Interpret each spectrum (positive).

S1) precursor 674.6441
625.3186 [0.09]
536.5315 [0.09]
521.9019 [0.08]
292.3007 [0.30] C20H38N+
282.2798 [0.14] C18H36NO+
264.2690 [1.00] C18H34N+
252.2686 [0.11] C17H34N+
162.8162 [0.07]
122.8605 [0.09]
82.0653 [0.08] C5H8N+
81.0698 [0.13] C6H9+
ID: [M+H]+ of Cer 18:1;O2/26:2, C44H83NO3 (rule-based lipid annotation). Retention 577 s.

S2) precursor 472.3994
472.4019 [0.58] C27H54NO5+ precursor
373.9042 [0.04]
244.8242 [0.05]
184.0728 [0.16] C9H12O4+•
148.0576 [0.04]
145.0500 [0.05] C6H9O4+
86.0966 [0.07] C5H12N+
85.0286 [1.00] C4H5O2+
60.0812 [0.08] C3H10N+
50.0374 [0.03]
ID: acylcarnitine; CAR 20:0;O; C27H53NO5; [M+H]+. Retention 437 s.

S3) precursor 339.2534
321.2430 [0.21] C20H33O3+
294.2137 [0.12]
293.2110 [1.00] C18H29O3+
275.2005 [0.05] C18H27O2+
125.0962 [0.06] C8H13O+
107.0860 [0.03]
99.0807 [0.10] C6H11O+
97.1013 [0.16] C7H13+
95.0855 [0.10] C7H11+
83.0861 [0.04] C6H11+
81.0701 [0.10] C6H9+
71.0859 [0.05] C5H11+
69.0703 [0.04] C5H9+
67.0545 [0.03]
ID: The ion is C20H35O4+. Class: Fatty Acyls. Estimated probability 1.00. Retention 438 s.

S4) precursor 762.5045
622.4919 [0.07] C35H70NNaO4P+
621.4840 [0.15] C39H66NaO4+
313.2736 [0.06] C19H37O3+
184.0737 [0.86]
164.0085 [1.00] C2H8NNaO4P+
120.9663 [0.94]
119.0859 [0.05] C9H11+
95.0856 [0.16] C7H11+
91.0541 [0.06] C7H7+
86.0967 [0.05] C5H12N+
81.0701 [0.07] C6H9+
71.0861 [0.06] C5H11+
67.0545 [0.05] C5H7+
57.0704 [0.16] C4H9+
ID: The ion is C41H74NNaO8P+. Class: Glycerophospholipids. Estimated probability 0.96. Retention 543 s.

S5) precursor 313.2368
295.2276 [1.00] C18H31O3+
277.2157 [0.72] C18H29O2+
248.9024 [0.27]
169.1225 [0.16] C10H17O2+
163.1121 [0.24] C11H15O+
141.1275 [0.72] C9H17O+
125.0962 [0.29] C8H13O+
111.0807 [0.15] C7H11O+
109.1015 [0.31] C8H13+
99.0804 [0.56] C6H11O+
93.0703 [0.15] C7H9+
81.0704 [0.16] C6H9+
71.0860 [0.44] C5H11+
67.0548 [0.16] C5H7+
ID: Tentative composition C18H33O4+. Estimated probability 0.72. Retention 288 s.
Ranked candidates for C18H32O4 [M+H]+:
- CCCCCC(=O)CCCC(=O)CCCCCCCC(=O)O (in silico) (9%)
- not listed (91%)

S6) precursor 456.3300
256.8574 [0.06]
182.2307 [0.07]
163.1476 [0.05] C12H19+
143.9846 [0.05]
121.1011 [0.06] C9H13+
85.0286 [1.00] C4H5O2+
81.0703 [0.11] C6H9+
67.0546 [0.07] C5H7+
60.0812 [0.24] C3H10N+
ID: CAR 18:2;O2, C25H45NO6, [M+H]+; acylcarnitine by its class-specific fragments. Retention 283 s.

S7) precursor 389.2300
389.2296 [1.00] C21H34NaO5+ precursor
261.1465 [0.64] C14H22NaO3+
126.0219 [0.07]
56.9655 [0.03]
ID: The ion is C21H34NaO5+. Estimated probability 0.92. Retention 387 s.

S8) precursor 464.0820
253.0766 [0.05]
252.0730 [1.00] C9H10N5O4+
234.0627 [0.08] C9H8N5O3+
206.0674 [0.05] C8H8N5O2+
192.0518 [0.06] C7H6N5O2+
188.0584 [0.03]
162.0775 [0.10] C7H8N5+
136.0619 [0.10] C5H6N5+ protonated adenine
97.0285 [0.04] C5H5O2+
ID: [M+H]+, C14H18N5O11P, O=C(O)CC(Nc1ncnc2c1ncn2C1OC(COP(=O)(O)O)C(O)C1O)C(=O)O, 2-[[9-[(2S,3S,4R,5R)-3,4-dihydroxy-5-(phosphonooxymethyl)oxolan-2-yl]purin-6-yl]amino]butanedioic acid [level 2]. Class: Purine nucleotides. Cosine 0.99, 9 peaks. Retention 26 s.

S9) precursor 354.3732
354.3728 [1.00] C23H48NO+ precursor
284.2948 [0.18] C18H38NO+
245.1578 [0.03]
103.0755 [0.05]
53.9874 [0.02]
ID: The ion is C23H48NO+. Estimated probability 0.94. Retention 559 s.
Ranked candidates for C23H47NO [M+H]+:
- N-pentan-3-yloctadecanamide, CCCCCCCCCCCCCCCCCC(=O)NC(CC)CC (14%)
- N-(3-methylbutan-2-yl)octadecanamide, CCCCCCCCCCCCCCCCCC(=O)NC(C)C(C)C (5%)
- amylamine-C18:0, CCCCCCCCCCCCCCCCCC(=O)NCCCCC (4%)
- 16-methyl-N-pentan-3-ylheptadecanamide, CCC(CC)NC(=O)CCCCCCCCCCCCCCC(C)C (4%)
- not listed (73%)

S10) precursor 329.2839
329.2843 [1.00] C23H37O+ precursor
311.2732 [0.84] C23H35+
271.2431 [0.77] C20H31+
177.1639 [0.45] C13H21+
161.1326 [0.43] C12H17+
159.1169 [0.45] C12H15+
149.1325 [0.42] C11H17+
147.1166 [0.43] C11H15+
133.1012 [0.49] C10H13+
121.1013 [0.61] C9H13+
109.1015 [0.59] C8H13+
107.0856 [0.46] C8H11+
95.0855 [0.49] C7H11+
93.0699 [0.37] C7H9+
ID: The ion is C23H37O+. Estimated probability 0.99. Retention 490 s.

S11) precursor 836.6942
366.6619 [0.04]
333.1306 [0.05]
292.2992 [0.31] C20H38N+
282.2798 [0.06] C18H36NO+
265.2737 [0.06]
264.2684 [1.00] C18H34N+
252.2695 [0.16] C17H34N+
195.0594 [0.04]
128.9547 [0.03]
95.0855 [0.07] C7H11+
83.0858 [0.04]
82.0656 [0.03]
81.0702 [0.05] C6H9+
74.0942 [0.04]
ID: Fragments are those of a hexosylceramide. Mass fits HexCer 44:3;O2, C50H93NO8, as [M+H]+. Only the total of carbons and double bonds is known. Retention 574 s.

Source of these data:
Species: Mus musculus
Instrument: Q Exactive
Preparation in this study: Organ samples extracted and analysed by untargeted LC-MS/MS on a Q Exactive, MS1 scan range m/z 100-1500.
Sample metadata: material: heart; sex: female
Title: ABX 3D Mouse Plates 22-28
